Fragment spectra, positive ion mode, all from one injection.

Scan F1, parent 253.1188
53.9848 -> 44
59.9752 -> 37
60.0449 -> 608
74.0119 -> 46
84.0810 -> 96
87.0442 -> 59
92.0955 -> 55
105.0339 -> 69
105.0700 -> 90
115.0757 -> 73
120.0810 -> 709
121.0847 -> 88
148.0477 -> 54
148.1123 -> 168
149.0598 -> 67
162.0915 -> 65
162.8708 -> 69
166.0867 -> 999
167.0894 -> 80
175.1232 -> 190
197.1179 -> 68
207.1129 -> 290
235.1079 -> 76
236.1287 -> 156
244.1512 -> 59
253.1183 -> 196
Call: [M+H]+ of C12H16N2O4. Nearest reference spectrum Ser-phe, NC(CO)C(=O)NC(Cc1ccccc1)C(=O)O; the fit is partial, so an isomer is as likely. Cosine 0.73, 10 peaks. It comes off at 0.9 min.
Peak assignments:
- m/z 60.0449 C2H6NO+ (C10H11NO3 lost)
- m/z 84.0810 C5H10N+ (C7H7NO4 lost)
- m/z 105.0700 C8H9+ (C4H8N2O4 lost)
- m/z 120.0810 C8H10N+ (C4H7NO4 lost)
- m/z 149.0598 C9H9O2+ (C3H8N2O2 lost)
- m/z 162.0915 C10H12NO+ (C2H5NO3 lost)
- m/z 166.0867 C9H12NO2+ (C3H5NO2 lost)
- m/z 207.1129 C11H15N2O2+ (CH2O2 lost)
- m/z 235.1079 C12H15N2O3+ (H2O lost)
- m/z 253.1183 C12H17N2O4+ precursor

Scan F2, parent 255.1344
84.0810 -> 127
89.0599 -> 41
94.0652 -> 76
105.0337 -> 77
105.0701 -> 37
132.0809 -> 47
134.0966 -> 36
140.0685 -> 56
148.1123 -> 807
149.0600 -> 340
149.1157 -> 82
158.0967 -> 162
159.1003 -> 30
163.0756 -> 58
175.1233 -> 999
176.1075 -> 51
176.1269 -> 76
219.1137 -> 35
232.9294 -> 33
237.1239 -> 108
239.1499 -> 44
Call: Ion C12H19N2O4+, likely [M+H]+ of C12H18N2O4; structure open. It comes off at 0.8 min.
Structure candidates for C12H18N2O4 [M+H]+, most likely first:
- 0.18 pyrraline, NC(CCCCn1c(C=O)ccc1CO)C(=O)O
- 0.82 something else
Peak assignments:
- m/z 84.0810 C5H10N+ (C7H9NO4 lost)
- m/z 89.0599 C4H9O2+ (C8H10N2O2 lost)
- m/z 94.0652 C6H8N+ (C6H11NO4 lost)
- m/z 105.0337 C7H5O+ (C5H14N2O3 lost)
- m/z 132.0809 C9H10N+ (C3H9NO4 lost)
- m/z 148.1123 C10H14N+ (C2H5NO4 lost)
- m/z 149.0600 C9H9O2+ (C3H10N2O2 lost)
- m/z 158.0967 C11H12N+ (CH7NO4 lost)
- m/z 163.0756 C10H11O2+ (C2H8N2O2 lost)
- m/z 175.1233 C11H15N2+ (CH4O4 lost)
- m/z 176.1075 C11H14NO+ (CH5NO3 lost)
- m/z 237.1239 C12H17N2O3+ (H2O lost)

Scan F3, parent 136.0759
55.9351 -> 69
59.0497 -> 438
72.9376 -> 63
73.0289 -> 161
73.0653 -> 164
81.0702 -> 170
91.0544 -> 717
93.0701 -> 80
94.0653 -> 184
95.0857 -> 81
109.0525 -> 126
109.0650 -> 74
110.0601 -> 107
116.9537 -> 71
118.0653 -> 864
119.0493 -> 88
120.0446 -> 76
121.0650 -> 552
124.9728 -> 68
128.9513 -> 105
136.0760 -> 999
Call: Ion formula C8H10NO+; adduct and structure open. It comes off at 0.6 min.
Peak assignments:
- m/z 59.0497 C3H7O+ (C5H3N lost)
- m/z 81.0702 C6H9+ (C2HNO lost)
- m/z 91.0544 C7H7+ (CH3NO lost)
- m/z 93.0701 C7H9+ (HNCO lost)
- m/z 94.0653 C6H8N+ (C2H2O lost)
- m/z 109.0525 C6H7NO+•
- m/z 109.0650 C7H9O+ (HCN lost)
- m/z 110.0601 C6H8NO+ (C2H2 lost)
- m/z 118.0653 C8H8N+ (H2O lost)
- m/z 119.0493 C8H7O+ (NH3 lost)
- m/z 120.0446 C7H6NO+ (CH4 lost)
- m/z 136.0760 C8H10NO+ precursor

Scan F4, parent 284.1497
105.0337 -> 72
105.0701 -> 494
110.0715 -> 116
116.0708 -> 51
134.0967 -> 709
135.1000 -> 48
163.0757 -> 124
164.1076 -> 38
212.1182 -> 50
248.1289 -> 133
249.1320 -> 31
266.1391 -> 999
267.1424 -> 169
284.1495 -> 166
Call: Ion C14H22NO5+, likely [M+H]+ of C14H21NO5; structure open. It comes off at 0.9 min.
Structure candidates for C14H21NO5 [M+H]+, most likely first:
- 0.14 3,4,5,6-tetrahydroxy-2-(2-phenylethylamino)hexanal, O=CC(NCCc1ccccc1)C(O)C(O)C(O)CO
- 0.05 OCC1OC(O)(CNCCc2ccccc2)C(O)C1O (in silico)
- 0.05 OC1COC(O)(CNCCc2ccccc2)C(O)C1O (in silico)
- 0.03 OCC1(O)OC(CNCCc2ccccc2)C(O)C1O
- 0.73 something else
Peak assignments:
- m/z 105.0337 C7H5O+ (C7H17NO4 lost)
- m/z 105.0701 C8H9+ (C6H13NO5 lost)
- m/z 116.0708 C5H10NO2+ (C9H12O3 lost)
- m/z 134.0967 C9H12N+ (C5H10O5 lost)
- m/z 163.0757 C10H11O2+ (C4H11NO3 lost)
- m/z 248.1289 C14H18NO3+ (2 H2O lost)
- m/z 266.1391 C14H20NO4+ (H2O lost)
- m/z 284.1495 C14H22NO5+ precursor

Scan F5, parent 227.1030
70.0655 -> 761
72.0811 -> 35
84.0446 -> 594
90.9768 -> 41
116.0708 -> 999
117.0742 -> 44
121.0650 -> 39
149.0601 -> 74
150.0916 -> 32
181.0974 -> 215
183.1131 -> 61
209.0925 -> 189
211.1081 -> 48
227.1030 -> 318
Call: PyroGlu-Pro, C10H14N2O4, [M+H]+, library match (level 2). SMILES O=C1CCC(C(=O)N2CCCC2C(=O)O)N1. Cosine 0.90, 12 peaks. It comes off at 0.5 min.
Peak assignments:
- m/z 70.0655 C4H8N+ pyrrolinium (proline/pyrrolidine immonium)
- m/z 72.0811 C4H10N+ (C6H5NO4 lost)
- m/z 84.0446 C4H6NO+ (piece *C1CCC(=O)N1)
- m/z 116.0708 C5H10NO2+ (C5H5NO2 lost)
- m/z 181.0974 C9H13N2O2+ (CH2O2 lost)
- m/z 183.1131 C9H15N2O2+ (CO2 lost)
- m/z 209.0925 C10H13N2O3+ (H2O lost)
- m/z 227.1030 C10H15N2O4+ precursor

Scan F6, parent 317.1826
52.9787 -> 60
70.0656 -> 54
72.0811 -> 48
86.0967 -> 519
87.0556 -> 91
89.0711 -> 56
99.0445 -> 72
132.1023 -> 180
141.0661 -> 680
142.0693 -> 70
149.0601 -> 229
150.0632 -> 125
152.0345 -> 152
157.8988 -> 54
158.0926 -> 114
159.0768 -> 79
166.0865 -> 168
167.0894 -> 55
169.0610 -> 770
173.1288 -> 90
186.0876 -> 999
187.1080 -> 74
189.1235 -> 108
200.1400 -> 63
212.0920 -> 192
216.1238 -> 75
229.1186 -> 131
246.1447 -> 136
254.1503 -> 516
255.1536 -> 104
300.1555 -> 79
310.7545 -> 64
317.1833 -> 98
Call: Ion C13H25N4O5+, likely [M+H]+ of C13H24N4O5; structure open. It comes off at 0.8 min.
Structure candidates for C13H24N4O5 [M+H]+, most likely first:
- 0.14 Ala-Asn-Leu, CC(C)CC(NC(=O)C(CC(N)=O)NC(=O)C(C)N)C(=O)O
- 0.07 Ala-Asn-Ile, CCC(C)C(NC(=O)C(CC(N)=O)NC(=O)C(C)N)C(=O)O
- 0.79 something else
Peak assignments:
- m/z 70.0656 C4H8N+
- m/z 72.0811 C4H10N+
- m/z 86.0967 C5H12N+
- m/z 87.0556 C3H7N2O+
- m/z 89.0711 C3H9N2O+
- m/z 99.0445 C5H7O2+
- m/z 132.1023 C6H14NO2+ (C7H11N3O3 lost)
- m/z 141.0661 C6H9N2O2+ (C7H16N2O3 lost)
- m/z 149.0601 C9H9O2+ (C4H16N4O3 lost)
- m/z 152.0345 C7H6NO3+ (C6H19N3O2 lost)
- m/z 158.0926 C6H12N3O2+ (C7H13NO3 lost)
- m/z 159.0768 C6H11N2O3+ (C7H14N2O2 lost)
- m/z 166.0865 C9H12NO2+ (C4H13N3O3 lost)
- m/z 169.0610 C7H9N2O3+ (C6H16N2O2 lost)
- m/z 173.1288 C8H17N2O2+ (C5H8N2O3 lost)
- m/z 186.0876 C7H12N3O3+ (C6H13NO2 lost)
- m/z 187.1080 C8H15N2O3+ (C5H10N2O2 lost)
- m/z 189.1235 C8H17N2O3+ (C5H8N2O2 lost)
- m/z 200.1400 C9H18N3O2+ (C4H7NO3 lost)
- m/z 212.0920 C10H14NO4+ (C3H11N3O lost)
- m/z 216.1238 C10H18NO4+ (C3H7N3O lost)
- m/z 229.1186 C10H17N2O4+ (C3H8N2O lost)
- m/z 246.1447 C10H20N3O4+ (C3H5NO lost)
- m/z 254.1503 C12H20N3O3+ (CH5NO2 lost)
- m/z 300.1555 C13H22N3O5+ (NH3 lost)
- m/z 317.1833 C13H25N4O5+ precursor

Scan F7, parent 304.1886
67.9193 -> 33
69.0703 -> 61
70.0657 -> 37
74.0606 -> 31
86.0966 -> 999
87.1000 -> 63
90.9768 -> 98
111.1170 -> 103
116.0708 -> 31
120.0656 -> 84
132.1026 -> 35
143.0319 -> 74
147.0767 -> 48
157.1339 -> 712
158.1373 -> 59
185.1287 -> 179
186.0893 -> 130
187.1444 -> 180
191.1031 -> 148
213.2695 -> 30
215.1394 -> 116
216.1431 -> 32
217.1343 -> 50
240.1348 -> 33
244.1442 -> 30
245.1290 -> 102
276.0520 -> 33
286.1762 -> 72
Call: Ion C13H26N3O5+, likely [M+H]+ of C13H25N3O5; structure open. It comes off at 0.6 min.
Peak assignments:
- m/z 69.0703 C5H9+
- m/z 86.0966 C5H12N+
- m/z 111.1170 C8H15+ (C5H11N3O5 lost)
- m/z 120.0656 C4H10NO3+ (C9H16N2O2 lost)
- m/z 147.0767 C5H11N2O3+ (C8H15NO2 lost)
- m/z 157.1339 C8H17N2O+ (C5H9NO4 lost)
- m/z 185.1287 C9H17N2O2+ (C4H9NO3 lost)
- m/z 187.1444 C9H19N2O2+ (C4H7NO3 lost)
- m/z 191.1031 C7H15N2O4+ (C6H11NO lost)
- m/z 215.1394 C10H19N2O3+ (C3H7NO2 lost)
- m/z 286.1762 C13H24N3O4+ (H2O lost)

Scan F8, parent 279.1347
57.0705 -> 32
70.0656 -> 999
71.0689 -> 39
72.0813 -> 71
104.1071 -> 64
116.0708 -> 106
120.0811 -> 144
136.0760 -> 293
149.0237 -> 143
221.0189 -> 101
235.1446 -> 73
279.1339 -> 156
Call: Ion C14H19N2O4+, likely [M+H]+ of C14H18N2O4; structure open. It comes off at 0.5 min.
Structure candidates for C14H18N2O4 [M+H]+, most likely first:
- 0.15 prolyltyrosine, O=C(O)C(Cc1ccc(O)cc1)NC(=O)C1CCCN1
- 0.85 something else
Peak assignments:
- m/z 70.0656 C4H8N+
- m/z 72.0813 C4H10N+
- m/z 104.1071 C5H14NO+ (C9H5NO3 lost)
- m/z 116.0708 C5H10NO2+ (C9H9NO2 lost)
- m/z 120.0811 C8H10N+ (C6H9NO4 lost)
- m/z 136.0760 C8H10NO+ (C6H9NO3 lost)
- m/z 149.0237 C8H5O3+ (C6H14N2O lost)
- m/z 235.1446 C13H19N2O2+ (CO2 lost)
- m/z 279.1339 C14H19N2O4+ precursor

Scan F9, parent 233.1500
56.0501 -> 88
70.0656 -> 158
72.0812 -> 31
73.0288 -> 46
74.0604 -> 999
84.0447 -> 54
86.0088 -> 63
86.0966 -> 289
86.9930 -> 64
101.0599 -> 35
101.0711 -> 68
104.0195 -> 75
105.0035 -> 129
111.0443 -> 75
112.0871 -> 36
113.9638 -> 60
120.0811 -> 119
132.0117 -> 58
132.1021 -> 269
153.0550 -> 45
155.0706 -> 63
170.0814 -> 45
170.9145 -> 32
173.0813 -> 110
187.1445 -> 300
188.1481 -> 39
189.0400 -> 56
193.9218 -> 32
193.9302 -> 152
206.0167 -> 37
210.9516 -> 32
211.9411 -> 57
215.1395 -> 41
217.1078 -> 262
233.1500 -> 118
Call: Ion C10H21N2O4+, likely [M+H]+ of C10H20N2O4; structure open. It comes off at 0.5 min.
Structure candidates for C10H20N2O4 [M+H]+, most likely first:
- 0.21 Threonylleucine, CC(C)CC(NC(=O)C(N)C(C)O)C(=O)O
- 0.04 Thr-Ile, CCC(C)C(NC(=O)C(N)C(C)O)C(=O)O
- 0.75 something else
Peak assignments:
- m/z 56.0501 C3H6N+ (C7H15NO4 lost)
- m/z 70.0656 C4H8N+ (C6H13NO4 lost)
- m/z 73.0288 C3H5O2+ (C7H16N2O2 lost)
- m/z 74.0604 C3H8NO+ (C7H13NO3 lost)
- m/z 84.0447 C4H6NO+ (C6H15NO3 lost)
- m/z 86.0966 C5H12N+ (C5H9NO4 lost)
- m/z 101.0711 C4H9N2O+ (C6H12O3 lost)
- m/z 111.0443 C6H7O2+ (C4H14N2O2 lost)
- m/z 120.0811 C8H10N+ (C2H11NO4 lost)
- m/z 132.1021 C6H14NO2+ (C4H7NO2 lost)
- m/z 155.0706 C8H11O3+ (C2H10N2O lost)
- m/z 170.0814 C8H12NO3+ (C2H9NO lost)
- m/z 173.0813 C8H13O4+ (C2H8N2 lost)
- m/z 187.1445 C9H19N2O2+ (CH2O2 lost)
- m/z 215.1395 C10H19N2O3+ (H2O lost)
- m/z 233.1500 C10H21N2O4+ precursor

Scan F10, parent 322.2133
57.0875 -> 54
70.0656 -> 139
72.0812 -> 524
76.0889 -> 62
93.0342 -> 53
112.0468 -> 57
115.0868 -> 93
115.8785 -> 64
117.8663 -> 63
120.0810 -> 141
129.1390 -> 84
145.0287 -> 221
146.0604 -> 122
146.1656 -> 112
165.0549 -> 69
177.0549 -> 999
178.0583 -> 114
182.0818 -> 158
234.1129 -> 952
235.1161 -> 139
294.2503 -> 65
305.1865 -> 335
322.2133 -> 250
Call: Ion C17H28N3O3+, likely [M+H]+ of C17H27N3O3; structure open. It comes off at 0.5 min.
Structure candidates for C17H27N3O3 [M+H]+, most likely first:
- 0.18 COc1cc(C=CC(=O)NCCCNCCCCN)ccc1O (in silico)
- 0.16 COc1cc(C=CC(=O)NCCCCNCCCN)ccc1O
- 0.66 something else
Peak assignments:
- m/z 70.0656 C4H8N+
- m/z 72.0812 C4H10N+
- m/z 93.0342 C6H5O+
- m/z 115.0868 C5H11N2O+
- m/z 120.0810 C8H10N+
- m/z 129.1390 C7H17N2+ (C10H11NO3 lost)
- m/z 145.0287 C9H5O2+ (C8H23N3O lost)
- m/z 146.0604 C9H8NO+ (C8H20N2O2 lost)
- m/z 146.1656 C7H20N3+ (C10H8O3 lost)
- m/z 165.0549 C9H9O3+ (C8H19N3 lost)
- m/z 177.0549 C10H9O3+ (C7H19N3 lost)
- m/z 182.0818 C9H12NO3+ (C8H16N2 lost)
- m/z 234.1129 C13H16NO3+ (C4H12N2 lost)
- m/z 305.1865 C17H25N2O3+ (NH3 lost)
- m/z 322.2133 C17H28N3O3+ precursor

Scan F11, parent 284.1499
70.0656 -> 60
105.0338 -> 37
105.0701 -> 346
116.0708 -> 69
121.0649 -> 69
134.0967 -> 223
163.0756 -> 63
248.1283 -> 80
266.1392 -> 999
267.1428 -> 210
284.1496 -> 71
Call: Ion C14H22NO5+, likely [M+H]+ of C14H21NO5; structure open. It comes off at 0.6 min.
Structure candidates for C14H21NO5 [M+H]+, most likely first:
- 0.14 3,4,5,6-tetrahydroxy-2-(2-phenylethylamino)hexanal, O=CC(NCCc1ccccc1)C(O)C(O)C(O)CO
- 0.05 OCC1OC(O)(CNCCc2ccccc2)C(O)C1O (in silico)
- 0.05 OC1COC(O)(CNCCc2ccccc2)C(O)C1O (in silico)
- 0.03 OCC1(O)OC(CNCCc2ccccc2)C(O)C1O
- 0.73 something else
Peak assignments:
- m/z 70.0656 C4H8N+
- m/z 105.0701 C8H9+ (C6H13NO5 lost)
- m/z 116.0708 C5H10NO2+ (C9H12O3 lost)
- m/z 121.0649 C8H9O+ (C6H13NO4 lost)
- m/z 134.0967 C9H12N+ (C5H10O5 lost)
- m/z 163.0756 C10H11O2+ (C4H11NO3 lost)
- m/z 248.1283 C14H18NO3+ (2 H2O lost)
- m/z 266.1392 C14H20NO4+ (H2O lost)
- m/z 284.1496 C14H22NO5+ precursor

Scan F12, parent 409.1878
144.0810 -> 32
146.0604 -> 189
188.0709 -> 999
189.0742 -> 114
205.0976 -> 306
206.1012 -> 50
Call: Ion formula C22H25N4O4+; adduct and structure open. It comes off at 0.9 min.
Structure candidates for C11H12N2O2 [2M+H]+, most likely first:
- 0.30 Tryptophan, NC(Cc1c[nH]c2ccccc12)C(=O)O
- 0.70 something else
Peak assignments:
- m/z 146.0604 C9H8NO+
- m/z 188.0709 C11H10NO2+
- m/z 205.0976 C11H13N2O2+

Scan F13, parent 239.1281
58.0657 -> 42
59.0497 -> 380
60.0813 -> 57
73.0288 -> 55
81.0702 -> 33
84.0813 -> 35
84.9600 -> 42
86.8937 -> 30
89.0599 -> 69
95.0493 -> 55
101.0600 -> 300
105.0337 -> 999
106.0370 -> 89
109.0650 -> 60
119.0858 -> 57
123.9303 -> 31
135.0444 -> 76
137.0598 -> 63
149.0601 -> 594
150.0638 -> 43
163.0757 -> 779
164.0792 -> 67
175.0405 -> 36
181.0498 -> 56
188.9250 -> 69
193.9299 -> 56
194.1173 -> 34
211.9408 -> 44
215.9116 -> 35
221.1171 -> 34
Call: Ion C13H19O4+, likely [M+H]+ of C13H18O4; structure open. It comes off at 0.6 min.
Peak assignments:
- m/z 59.0497 C3H7O+ (C10H12O3 lost)
- m/z 73.0288 C3H5O2+ (C10H14O2 lost)
- m/z 89.0599 C4H9O2+ (C9H10O2 lost)
- m/z 95.0493 C6H7O+ (C7H12O3 lost)
- m/z 101.0600 C5H9O2+ (C8H10O2 lost)
- m/z 105.0337 C7H5O+ (C6H14O3 lost)
- m/z 109.0650 C7H9O+ (C6H10O3 lost)
- m/z 119.0858 C9H11+ (C4H8O4 lost)
- m/z 135.0444 C8H7O2+ (C5H12O2 lost)
- m/z 137.0598 C8H9O2+ (C5H10O2 lost)
- m/z 149.0601 C9H9O2+ (C4H10O2 lost)
- m/z 163.0757 C10H11O2+ (C3H8O2 lost)
- m/z 181.0498 C9H9O4+ (C4H10 lost)

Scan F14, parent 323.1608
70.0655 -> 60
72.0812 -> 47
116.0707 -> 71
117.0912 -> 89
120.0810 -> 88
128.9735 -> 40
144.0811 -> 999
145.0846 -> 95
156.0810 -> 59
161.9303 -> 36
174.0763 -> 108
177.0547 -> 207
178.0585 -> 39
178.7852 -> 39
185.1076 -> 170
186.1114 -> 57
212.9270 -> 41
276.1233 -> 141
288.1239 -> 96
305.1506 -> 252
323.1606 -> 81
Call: Ion C16H23N2O5+, likely [M+H]+ of C16H22N2O5; structure open. It comes off at 0.9 min.
Structure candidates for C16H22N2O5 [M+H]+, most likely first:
- 0.07 OCC1OC(O)C(NCCc2c[nH]c3ccccc23)C(O)C1O (in silico)
- 0.06 NCCc1cn(C2OC(CO)C(O)C(O)C2O)c2ccccc12
- 0.03 OCC1OC(NCCc2c[nH]c3ccccc23)C(O)C(O)C1O (in silico)
- 0.84 something else
Peak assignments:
- m/z 70.0655 C4H8N+
- m/z 72.0812 C4H10N+
- m/z 116.0707 C5H10NO2+
- m/z 117.0912 C6H13O2+
- m/z 120.0810 C8H10N+
- m/z 144.0811 C10H10N+ (C6H13NO5 lost)
- m/z 156.0810 C11H10N+ (C5H13NO5 lost)
- m/z 174.0763 C7H12NO4+ (C9H11NO lost)
- m/z 177.0547 C10H9O3+ (C6H14N2O2 lost)
- m/z 185.1076 C12H13N2+ (C4H10O5 lost)
- m/z 276.1233 C15H18NO4+ (CH5NO lost)
- m/z 288.1239 C16H18NO4+ (H2O + NH3 lost)
- m/z 305.1506 C16H21N2O4+ (H2O lost)
- m/z 323.1606 C16H23N2O5+ precursor

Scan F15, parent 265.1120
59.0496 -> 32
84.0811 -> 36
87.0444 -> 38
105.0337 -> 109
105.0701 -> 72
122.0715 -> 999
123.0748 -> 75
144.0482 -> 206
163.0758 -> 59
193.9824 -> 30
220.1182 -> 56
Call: Ion formula C12H17N4OS+; adduct and structure open. It comes off at 0.6 min.
Peak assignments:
- m/z 105.0337 C7H5O+ (C5H12N4S lost)
- m/z 105.0701 C8H9+ (C4H8N4OS lost)
- m/z 122.0715 C6H8N3+ (C6H9NOS lost)
- m/z 144.0482 C6H10NOS+ (C6H7N3 lost)

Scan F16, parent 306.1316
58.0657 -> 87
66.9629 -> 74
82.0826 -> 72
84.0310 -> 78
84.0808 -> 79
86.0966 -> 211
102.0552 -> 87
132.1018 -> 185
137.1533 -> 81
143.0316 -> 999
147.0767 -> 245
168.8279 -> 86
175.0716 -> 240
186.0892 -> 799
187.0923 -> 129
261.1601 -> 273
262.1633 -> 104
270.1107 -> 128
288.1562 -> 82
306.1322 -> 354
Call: Ion C14H21NNaO5+, likely [M+Na]+ of C14H21NO5; structure open. It comes off at 0.6 min.
Structure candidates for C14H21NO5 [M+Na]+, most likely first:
- 0.15 3,4,5,6-tetrahydroxy-2-(2-phenylethylamino)hexanal, O=CC(NCCc1ccccc1)C(O)C(O)C(O)CO
- 0.85 something else
Peak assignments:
- m/z 58.0657 C3H8N+
- m/z 84.0808 C5H10N+
- m/z 86.0966 C5H12N+
- m/z 102.0552 C4H8NO2+
- m/z 132.1018 C6H14NO2+ (C8H7NaO3 lost)
- m/z 143.0316 C4H8NaO4+ (C10H13NO lost)
- m/z 186.0892 C10H13NNaO+ (C4H8O4 lost)
- m/z 306.1322 C14H21NNaO5+ precursor

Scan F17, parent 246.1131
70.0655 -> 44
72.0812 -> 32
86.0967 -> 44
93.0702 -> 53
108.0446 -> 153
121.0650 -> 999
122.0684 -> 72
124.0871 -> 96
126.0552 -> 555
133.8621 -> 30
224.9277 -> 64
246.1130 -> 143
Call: Ion formula probably C14H16NO3+. It comes off at 0.8 min.
Peak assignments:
- m/z 70.0655 C4H8N+ (C10H8O3 lost)
- m/z 93.0702 C7H9+ (C7H7NO3 lost)
- m/z 108.0446 C6H6NO+ (C8H10O2 lost)
- m/z 121.0650 C8H9O+ (C6H7NO2 lost)
- m/z 126.0552 C6H8NO2+ (C8H8O lost)
- m/z 246.1130 C14H16NO3+ precursor

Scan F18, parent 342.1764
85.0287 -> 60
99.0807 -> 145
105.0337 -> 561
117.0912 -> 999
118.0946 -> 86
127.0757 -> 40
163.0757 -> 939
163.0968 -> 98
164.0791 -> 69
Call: Ion formula C13H28NO9+; adduct and structure open. It comes off at 0.9 min.
Peak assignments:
- m/z 85.0287 C4H5O2+
- m/z 99.0807 C6H11O+
- m/z 105.0337 C7H5O+
- m/z 117.0912 C6H13O2+
- m/z 163.0757 C10H11O2+ (C3H17NO7 lost)
- m/z 163.0968 C7H15O4+ (C6H13NO5 lost)

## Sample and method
Organism or sample type: Mus musculus
Mass spectrometer: Q Exactive
Preparation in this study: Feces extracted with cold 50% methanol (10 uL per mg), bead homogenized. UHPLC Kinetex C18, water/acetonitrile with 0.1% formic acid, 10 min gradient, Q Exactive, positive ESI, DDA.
Method: C18 positive mode DDA Q Exactive
Material: feces
Title: Maternal Infant Mouse Antibiotics
Keywords: antibiotics, milk
